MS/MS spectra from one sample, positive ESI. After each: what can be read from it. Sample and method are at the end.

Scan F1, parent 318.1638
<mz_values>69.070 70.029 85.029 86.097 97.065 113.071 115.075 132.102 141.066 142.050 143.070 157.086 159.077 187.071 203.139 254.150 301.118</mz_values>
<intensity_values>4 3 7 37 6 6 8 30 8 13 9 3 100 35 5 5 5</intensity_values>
<annotation>"C5H9+" "" "C4H5O2+" "C5H12N+" "C6H9O+" "C5H9N2O+" "C6H11O2+" "C6H14NO2+" "C6H9N2O2+" "C6H8NO3+" "C7H11O3+" "" "C6H11N2O3+" "C7H11N2O4+" "C9H19N2O3+" "C12H20N3O3+" ""</annotation>
Interpretation: Likely formula C13H23N3O6 ([M+H]+, ion C13H24N3O6+). (p = 0.93). Retention time: 80 s.

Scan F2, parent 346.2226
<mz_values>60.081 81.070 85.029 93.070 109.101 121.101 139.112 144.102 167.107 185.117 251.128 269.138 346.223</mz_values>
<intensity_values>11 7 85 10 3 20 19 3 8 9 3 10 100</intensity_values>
<annotation>"C3H10N+" "C6H9+" "C4H5O2+" "C7H9+" "" "C9H13+" "C9H15O+" "" "C10H15O2+" "C10H17O3+" "C14H19O4+" "C14H21O5+" "precursor"</annotation>
Interpretation: Level 3: CAR 10:1;O2 | C17H31NO6 | [M+H]+. Retention time: 77 s.

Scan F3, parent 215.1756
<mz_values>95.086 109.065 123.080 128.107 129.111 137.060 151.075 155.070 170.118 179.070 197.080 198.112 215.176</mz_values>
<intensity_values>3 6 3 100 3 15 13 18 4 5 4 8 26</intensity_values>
<annotation>"" "C7H9O+" "" "C7H14NO+" "" "" "" "" "" "" "" "" "precursor"</annotation>
Interpretation: Likely formula C11H22N2O2 ([M+H]+, ion C11H23N2O2+). (p = 0.96). Retention time: 80 s.

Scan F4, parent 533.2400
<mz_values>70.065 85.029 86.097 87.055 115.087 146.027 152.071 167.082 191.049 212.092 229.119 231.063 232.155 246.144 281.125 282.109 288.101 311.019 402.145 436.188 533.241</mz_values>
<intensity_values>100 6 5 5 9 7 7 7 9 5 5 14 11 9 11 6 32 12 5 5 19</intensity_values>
<annotation>"C4H8N+" "C4H5O2+" "C5H12N+" "C3H7N2O+" "C5H11N2O+" "C5H8NO2S+" "C8H10NO2+" "C8H11N2O2+" "" "C10H14NO4+" "" "C9H7N6O2+" "" "C10H20N3O4+" "C12H17N4O4+" "C12H16N3O5+" "" "" "C15H24N5O6S+" "" "precursor"</annotation>
Interpretation: Likely formula C21H36N6O8S ([M+H]+, ion C21H37N6O8S+). (p = 0.96). Retention time: 77 s.

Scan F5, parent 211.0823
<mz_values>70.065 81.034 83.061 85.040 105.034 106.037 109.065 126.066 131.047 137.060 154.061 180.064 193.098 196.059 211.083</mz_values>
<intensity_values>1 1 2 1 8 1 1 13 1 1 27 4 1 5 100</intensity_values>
<annotation>"C4H8N+" "" "C4H7N2+" "" "" "" "" "C5H8N3O+" "" "" "C6H8N3O2+" "C7H8N4O2+•" "" "C7H8N4O3+•" "precursor"</annotation>
Interpretation: Likely formula C8H10N4O3 ([M+H]+, ion C8H11N4O3+). (p = 0.94). Retention time: 79 s.
Chance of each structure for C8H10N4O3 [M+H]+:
- 1,3,7-trimethyluric acid, Cn1c(=O)c2c(nc(O)n2C)n(C)c1=O, p=34%
- 1,7,9-trimethyl-3H-purine-2,6,8-trione, Cn1c(=O)[nH]c2c(c1=O)n(C)c(=O)n2C, p=18%
- 1,3,9-trimethyluric acid, Cn1c(=O)c2[nH]c(=O)n(C)c2n(C)c1=O, p=15%
- none of these, p=33%

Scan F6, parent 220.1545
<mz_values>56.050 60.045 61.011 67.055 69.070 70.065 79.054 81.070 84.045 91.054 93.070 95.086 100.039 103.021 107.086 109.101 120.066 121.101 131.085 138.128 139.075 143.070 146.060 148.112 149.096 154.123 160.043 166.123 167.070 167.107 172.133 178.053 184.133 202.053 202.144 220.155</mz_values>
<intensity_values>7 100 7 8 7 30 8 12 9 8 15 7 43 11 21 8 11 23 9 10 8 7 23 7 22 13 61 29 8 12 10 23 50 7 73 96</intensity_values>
<annotation>"C3H6N+" "C2H6NO+" "" "C5H7+" "C5H9+" "C4H8N+" "C6H7+" "C6H9+" "C4H6NO+" "C7H7+" "C7H9+" "C7H11+" "C4H6NO2+" "" "C8H11+" "C8H13+" "C4H10NO3+" "C9H13+" "C10H11+" "C9H16N+" "C8H11O2+" "C7H11O3+" "" "C10H14N+" "C10H13O+" "C9H16NO+" "" "C10H16NO+" "" "C10H15O2+" "C9H18NO2+" "" "C10H18NO2+" "" "C10H20NO3+" "precursor"</annotation>
Interpretation: Likely formula C10H21NO4 ([M+H]+, ion C10H22NO4+). (p = 0.93). Retention time: 82 s.

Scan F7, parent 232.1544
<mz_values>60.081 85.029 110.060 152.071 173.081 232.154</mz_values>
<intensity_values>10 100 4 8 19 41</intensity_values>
<annotation>"C3H10N+" "C4H5O2+" "" "" "C8H13O4+" "precursor"</annotation>
Interpretation: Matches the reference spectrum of CAR 4:0: C11H22NO4, ion [M]+. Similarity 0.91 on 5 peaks. Retention time: 83 s.

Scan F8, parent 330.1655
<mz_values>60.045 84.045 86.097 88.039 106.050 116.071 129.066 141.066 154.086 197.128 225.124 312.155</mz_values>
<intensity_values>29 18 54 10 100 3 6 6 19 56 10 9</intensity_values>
<annotation>"C2H6NO+" "C4H6NO+" "C5H12N+" "C3H6NO2+" "C3H8NO3+" "" "C5H9N2O2+" "C6H9N2O2+" "C8H12NO2+" "C10H17N2O2+" "C11H17N2O3+" "C14H22N3O5+"</annotation>
Interpretation: Ion formula C14H24N3O6+; adduct and structure open. Class: Carboxylic acids and derivatives. (p = 1.00). Retention time: 84 s.
Chance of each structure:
- Glu-Leu-Ser, CC(C)CC(NC(=O)C(N)CCC(=O)O)C(=O)NC(CO)C(=O)O as [M+H-H2O]+, p=12%
- CC(C)CC(NC(=O)C1CCC(=O)N1)C(=O)NC(CO)C(=O)O as [M+H]+ (in silico), p=7%
- Glu-Ile-Ser, CCC(C)C(NC(=O)C(N)CCC(=O)O)C(=O)NC(CO)C(=O)O as [M+H-H2O]+, p=4%
- none of these, p=77%

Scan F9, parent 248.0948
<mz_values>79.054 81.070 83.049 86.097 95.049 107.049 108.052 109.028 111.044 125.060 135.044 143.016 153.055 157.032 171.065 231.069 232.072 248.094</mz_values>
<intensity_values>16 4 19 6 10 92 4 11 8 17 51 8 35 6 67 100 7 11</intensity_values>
<annotation>"C6H7+" "" "C5H7O+" "" "C6H7O+" "C7H7O+" "" "C6H5O2+" "C6H7O2+" "C7H9O2+" "C8H7O2+" "C6H7O2S+" "C8H9O3+" "C7H9O2S+" "C8H11O4+" "C10H15O4S+" "" "precursor"</annotation>
Interpretation: Ion formula C10H18NO4S+; adduct and structure open. (p = 0.99). Retention time: 87 s.

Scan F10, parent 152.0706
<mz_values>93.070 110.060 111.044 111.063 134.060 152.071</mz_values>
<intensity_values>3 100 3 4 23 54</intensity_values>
<annotation>"" "C6H8NO+" "" "" "C8H8NO+" "precursor"</annotation>
Interpretation: Ion formula C8H10NO2+; adduct and structure open. (p = 1.00). Retention time: 84 s.

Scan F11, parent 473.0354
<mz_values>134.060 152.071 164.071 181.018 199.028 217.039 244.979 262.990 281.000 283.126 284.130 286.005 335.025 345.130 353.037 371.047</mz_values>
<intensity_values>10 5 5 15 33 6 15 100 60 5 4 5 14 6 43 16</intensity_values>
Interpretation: Unassigned. Retention time: 79 s.

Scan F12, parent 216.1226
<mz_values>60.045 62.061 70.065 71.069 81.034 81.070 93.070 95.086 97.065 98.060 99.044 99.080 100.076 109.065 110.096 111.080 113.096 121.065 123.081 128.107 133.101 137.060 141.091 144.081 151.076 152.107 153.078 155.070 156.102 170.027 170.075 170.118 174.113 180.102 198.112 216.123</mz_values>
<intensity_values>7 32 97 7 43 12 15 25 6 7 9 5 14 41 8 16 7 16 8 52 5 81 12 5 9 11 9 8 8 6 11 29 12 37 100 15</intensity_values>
<annotation>"C2H6NO+" "C2H8NO+" "C4H8N+" "" "C5H5O+" "C6H9+" "C7H9+" "C7H11+" "C6H9O+" "C5H8NO+" "C5H7O2+" "C6H11O+" "C5H10NO+" "C7H9O+" "C7H12N+" "C7H11O+" "C7H13O+" "C8H9O+" "C8H11O+" "C7H14NO+" "" "C8H9O2+" "C8H13O2+" "C10H10N+" "C9H11O2+" "C9H14NO+" "" "C8H11O3+" "C8H14NO2+" "" "" "C9H16NO2+" "C8H16NO3+" "C10H14NO2+" "C10H16NO3+" "precursor"</annotation>
Interpretation: Ion formula C10H18NO4+; adduct and structure open. (p = 1.00). Retention time: 85 s.

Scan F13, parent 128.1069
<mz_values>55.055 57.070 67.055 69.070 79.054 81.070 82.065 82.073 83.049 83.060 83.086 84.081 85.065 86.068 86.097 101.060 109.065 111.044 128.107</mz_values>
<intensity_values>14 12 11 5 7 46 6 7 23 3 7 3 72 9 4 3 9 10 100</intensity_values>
<annotation>"C4H7+" "C4H9+" "C5H7+" "C5H9+" "C6H7+" "C6H9+" "C5H8N+" "" "C5H7O+" "" "C6H11+" "" "C5H9O+" "" "C5H12N+" "" "" "" "precursor"</annotation>
Interpretation: Ion formula C7H14NO+; adduct and structure open. (p = 0.99). Retention time: 85 s.

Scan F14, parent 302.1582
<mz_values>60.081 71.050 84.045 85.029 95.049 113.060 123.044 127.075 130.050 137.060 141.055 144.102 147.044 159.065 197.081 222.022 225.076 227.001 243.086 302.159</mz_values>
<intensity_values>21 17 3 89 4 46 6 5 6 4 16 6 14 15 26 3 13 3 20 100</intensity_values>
<annotation>"C3H10N+" "C4H7O+" "" "C4H5O2+" "C6H7O+" "C6H9O2+" "C7H7O2+" "C7H11O2+" "C5H8NO3+" "C8H9O2+" "C7H9O3+" "C7H14NO2+" "C9H7O2+" "C7H11O4+" "C10H13O4+" "" "C11H13O5+" "" "C11H15O6+" "precursor"</annotation>
Interpretation: CAR 7:2;O2, C14H23NO6, [M+H]+; acylcarnitine by its class-specific fragments. Retention time: 79 s.

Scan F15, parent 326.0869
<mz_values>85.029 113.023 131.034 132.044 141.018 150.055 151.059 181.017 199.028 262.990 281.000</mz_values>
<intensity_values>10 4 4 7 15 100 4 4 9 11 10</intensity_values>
<annotation>"C4H5O2+" "" "" "C8H6NO+" "C6H5O4+" "C8H8NO2+" "" "" "" "" ""</annotation>
Interpretation: Likely formula C14H15NO8 ([M+H]+, ion C14H16NO8+). (p = 0.94). Retention time: 81 s.

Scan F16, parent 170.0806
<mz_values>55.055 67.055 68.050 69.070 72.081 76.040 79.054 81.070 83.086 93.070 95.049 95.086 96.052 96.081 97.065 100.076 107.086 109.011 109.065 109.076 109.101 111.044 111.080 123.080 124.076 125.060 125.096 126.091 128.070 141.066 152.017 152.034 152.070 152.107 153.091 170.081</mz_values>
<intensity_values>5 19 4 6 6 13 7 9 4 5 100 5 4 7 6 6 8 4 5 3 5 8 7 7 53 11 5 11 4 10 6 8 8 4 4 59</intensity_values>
<annotation>"C4H7+" "C5H7+" "" "C5H9+" "C4H10N+" "C2H6NO2+" "C6H7+" "C6H9+" "" "C7H9+" "C6H7O+" "C7H11+" "" "C6H10N+" "C6H9O+" "C5H10NO+" "" "" "C7H9O+" "" "" "C6H7O2+" "C7H11O+" "" "C7H10NO+" "C7H9O2+" "" "C7H12NO+" "" "" "" "" "C8H10NO2+" "" "" "precursor"</annotation>
Interpretation: Likely formula C8H11NO3 ([M+H]+, ion C8H12NO3+). (p = 0.81). Retention time: 83 s.
Chance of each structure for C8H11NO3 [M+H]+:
- 2-[[(2E,4E)-hexa-2,4-dienoyl]amino]acetic acid, CC=CC=CC(=O)NCC(=O)O (in silico), p=15%
- none of these, p=85%

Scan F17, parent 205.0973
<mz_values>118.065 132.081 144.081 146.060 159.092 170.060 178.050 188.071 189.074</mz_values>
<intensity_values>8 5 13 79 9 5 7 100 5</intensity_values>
<annotation>"C8H8N+" "C9H10N+" "C10H10N+" "C9H8NO+" "C10H11N2+" "C11H8NO+" "" "C11H10NO2+" ""</annotation>
Interpretation: [M+H]+, C11H12N2O2, NC(Cc1c[nH]c2ccccc12)C(=O)O, Tryptophan [level 2] The spectrum does not separate it from O=C(O)CNCc1c[nH]c2ccccc12. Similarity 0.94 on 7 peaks. Retention time: 80 s.

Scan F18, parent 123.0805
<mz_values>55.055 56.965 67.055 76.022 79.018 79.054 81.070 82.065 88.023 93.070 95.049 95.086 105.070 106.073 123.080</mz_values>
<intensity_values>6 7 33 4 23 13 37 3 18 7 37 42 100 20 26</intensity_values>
<annotation>"C4H7+" "" "C5H7+" "" "C5H3O+" "C6H7+" "C6H9+" "" "" "C7H9+" "C6H7O+" "C7H11+" "C8H9+" "" "precursor"</annotation>
Interpretation: Ion formula C8H11O+; adduct and structure open. (p = 1.00). Retention time: 80 s.

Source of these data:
Source: Homo sapiens
MS platform: Q Exactive
Method: C18 positive ESI, Q Exactive
Material: urine
Extract: methanol
Clinical group: healthy
Project: Amerindians UrbanizationGradient
Accession: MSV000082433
